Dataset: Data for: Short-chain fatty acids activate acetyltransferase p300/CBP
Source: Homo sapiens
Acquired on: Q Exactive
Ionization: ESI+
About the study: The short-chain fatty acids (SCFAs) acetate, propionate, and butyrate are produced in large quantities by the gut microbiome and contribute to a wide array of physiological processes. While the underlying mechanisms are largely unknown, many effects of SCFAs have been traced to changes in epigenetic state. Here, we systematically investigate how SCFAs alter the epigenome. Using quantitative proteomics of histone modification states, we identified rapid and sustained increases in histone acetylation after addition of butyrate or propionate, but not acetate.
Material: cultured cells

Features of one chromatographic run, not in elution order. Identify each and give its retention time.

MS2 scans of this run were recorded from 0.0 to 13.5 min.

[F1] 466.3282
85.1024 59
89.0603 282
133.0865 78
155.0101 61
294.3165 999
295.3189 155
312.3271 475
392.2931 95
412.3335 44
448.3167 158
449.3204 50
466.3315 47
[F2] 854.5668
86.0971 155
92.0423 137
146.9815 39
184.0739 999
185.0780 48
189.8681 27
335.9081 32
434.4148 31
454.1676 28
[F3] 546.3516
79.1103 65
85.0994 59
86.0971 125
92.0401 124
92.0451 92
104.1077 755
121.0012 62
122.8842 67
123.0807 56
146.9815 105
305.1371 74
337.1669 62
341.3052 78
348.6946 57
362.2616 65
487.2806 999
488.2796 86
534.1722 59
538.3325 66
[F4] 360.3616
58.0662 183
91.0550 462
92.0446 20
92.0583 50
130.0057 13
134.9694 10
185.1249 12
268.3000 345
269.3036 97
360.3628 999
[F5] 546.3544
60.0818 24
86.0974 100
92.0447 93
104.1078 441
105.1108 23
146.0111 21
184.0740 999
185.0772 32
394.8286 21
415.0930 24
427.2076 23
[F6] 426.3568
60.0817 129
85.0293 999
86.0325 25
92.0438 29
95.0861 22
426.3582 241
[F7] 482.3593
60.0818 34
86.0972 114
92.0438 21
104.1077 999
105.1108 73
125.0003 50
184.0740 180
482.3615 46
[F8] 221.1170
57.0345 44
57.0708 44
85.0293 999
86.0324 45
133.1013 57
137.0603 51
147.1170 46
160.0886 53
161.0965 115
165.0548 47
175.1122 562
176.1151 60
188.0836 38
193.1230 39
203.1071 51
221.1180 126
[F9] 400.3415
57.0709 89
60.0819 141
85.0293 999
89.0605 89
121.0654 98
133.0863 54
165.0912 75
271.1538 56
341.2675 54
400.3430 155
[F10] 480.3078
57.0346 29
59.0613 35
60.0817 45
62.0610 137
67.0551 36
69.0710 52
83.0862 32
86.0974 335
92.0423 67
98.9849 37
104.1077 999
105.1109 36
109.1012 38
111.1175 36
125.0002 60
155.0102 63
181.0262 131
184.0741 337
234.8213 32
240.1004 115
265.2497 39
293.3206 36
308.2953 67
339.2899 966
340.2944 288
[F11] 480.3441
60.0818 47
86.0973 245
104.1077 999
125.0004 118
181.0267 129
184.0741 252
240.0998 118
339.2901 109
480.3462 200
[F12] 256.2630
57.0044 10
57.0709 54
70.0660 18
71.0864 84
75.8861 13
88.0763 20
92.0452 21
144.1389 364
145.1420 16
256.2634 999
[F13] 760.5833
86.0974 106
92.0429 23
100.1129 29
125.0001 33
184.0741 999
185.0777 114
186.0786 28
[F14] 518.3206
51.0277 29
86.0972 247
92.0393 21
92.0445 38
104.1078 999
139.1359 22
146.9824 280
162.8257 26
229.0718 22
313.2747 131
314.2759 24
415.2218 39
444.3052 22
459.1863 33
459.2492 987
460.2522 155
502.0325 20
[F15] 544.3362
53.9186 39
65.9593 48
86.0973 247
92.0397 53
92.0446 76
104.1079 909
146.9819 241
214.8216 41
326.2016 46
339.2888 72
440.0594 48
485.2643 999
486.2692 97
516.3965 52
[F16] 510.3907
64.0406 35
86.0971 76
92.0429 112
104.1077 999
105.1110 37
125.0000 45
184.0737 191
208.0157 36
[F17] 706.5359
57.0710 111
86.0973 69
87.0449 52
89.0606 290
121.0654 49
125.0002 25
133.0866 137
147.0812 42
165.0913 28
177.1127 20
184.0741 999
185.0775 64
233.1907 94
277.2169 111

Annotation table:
F1 (466.3282): C23H49NO6P+; most likely C23H48NO6P as [M+H]+. No structure assigned. Class: Glycerophospholipids. RT = 750 s
F2 (854.5668): Assigned ions: 184.0739 C5H15NO4P+, 86.0971 C5H12N+. Lipid PC 42:10 (C50H80NO8P, [M+H]+); chains and positions are not fixed. RT = 701 s
F3 (546.3516): Fragment formulas: 488.2796 C22H44NNaO7P+, 487.2806 C23H45NaO7P+, 341.3052 C21H41O3+, 146.9815 C2H5NaO4P+, 104.1077 C5H14NO+, 86.0971 C5H12N+. Tentative: LPC 18:0 (C26H54NO7P, [M+Na]+). The spectrum gives chain length, not branching or attachment site. (lysophosphatidylcholine). RT = 746 s
F4 (360.3616): Main product ions: 268.3000 C18H38N+, 91.0550 C7H7+, 58.0662 C3H8N+. Cetalkonium, CCCCCCCCCCCCCCCC[N+](C)(C)Cc1ccccc1 or a close isomer (C25H46N, [M]+). Class: Benzene and substituted derivatives. RT = 772 s.
Ranked candidates for C25H46N [M]+: Cetalkonium, CCCCCCCCCCCCCCCC[N+](C)(C)Cc1ccccc1, p=0.94 | not listed, p=0.06
F5 (546.3544): Fragment formulas: 184.0740 C5H15NO4P+, 104.1078 C5H14NO+, 86.0974 C5H12N+. [M+H]+ of LPC 20:3, C28H52NO7P (rule-based lipid annotation). RT = 635 s
F6 (426.3568): The ion is C25H48NO4+. Class: Fatty Acyls. RT = 682 s
F7 (482.3593): [M+H]+ of LPC O-16:0, C24H52NO6P; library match, given at the level the spectrum supports. RT = 678 s
F8 (221.1170): Assigned ions: 203.1071 C13H15O2+, 175.1122 C12H15O+, 161.0965 C11H13O+, 137.0603 C8H9O2+, 133.1013 C10H13+, 85.0293 C4H5O2+. The ion is C13H17O3+. RT = 640 s
F9 (400.3415): The ion is C23H46NO4+. RT = 669 s
F10 (480.3078): Peaks explained: 339.2899 C21H39O3+, 104.1077 C5H14NO+. The ion is C23H47NO7P+. RT = 673 s
F11 (480.3441): Peaks explained: 184.0741 C5H15NO4P+, 104.1077 C5H14NO+. The ion is C24H51NO6P+. Class: Glycerophospholipids. RT = 676 s
F12 (256.2630): Main product ions: 144.1389 C8H18NO+, 71.0864 C5H11+, 57.0709 C4H9+. C16H34NO+; most likely C16H33NO as [M+H]+. No structure assigned. RT = 746 s.
Ranked candidates for C16H33NO [M+H]+: 2-ethyl-N-(2-ethylhexyl)hexanamide, CCCCC(CC)CNC(=O)C(CC)CCCC, p=0.09 | N-octyloctanamide, CCCCCCCCNC(=O)CCCCCCC, p=0.09 | CCCCCCCCNC(=O)C(CCC)CCC (in silico), p=0.06 | N-(6-methylheptyl)octanamide, CCCCCCCC(=O)NCCCCCC(C)C, p=0.05 | 2-ethyl-N-octylhexanamide, CCCCCCCCNC(=O)C(CC)CCCC, p=0.05 | not listed, p=0.66
F13 (760.5833): Main product ions: 184.0741 C5H15NO4P+, 86.0974 C5H12N+. PC 34:1, C42H82NO8P, [M+H]+; phosphatidylcholine by its class-specific fragments. RT = 713 s
F14 (518.3206): [M+Na]+ of LPC 16:0, C24H50NO7P; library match, given at the level the spectrum supports. Branching and the place of the chain on the backbone are not determined. RT = 656 s
F15 (544.3362): Losses: C3H9N (trimethylamine) to 485.2643. Diagnostic: 104.1079 choline. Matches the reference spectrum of LPC 18:1: C26H52NO7P, ion [M+Na]+. The chain is known only by its carbons and double bonds. RT = 670 s
F16 (510.3907): Characteristic ions: 184.0737 phosphocholine head group, 104.1077 choline. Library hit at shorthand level: LPC O-18:0 | C26H56NO6P | [M+H]+. The spectrum gives chain length, not branching or attachment site. Compound class: ether lysophosphatidylcholine. RT = 759 s
F17 (706.5359): Peaks explained: 277.2169 C18H29O2+, 233.1907 C16H25O+, 184.0741 C5H15NO4P+, 87.0449 C4H7O2+, 86.0973 C5H12N+, 57.0710 C4H9+. Lipid: PC 30:0 (C38H76NO8P, [M+H]+). RT = 646 s
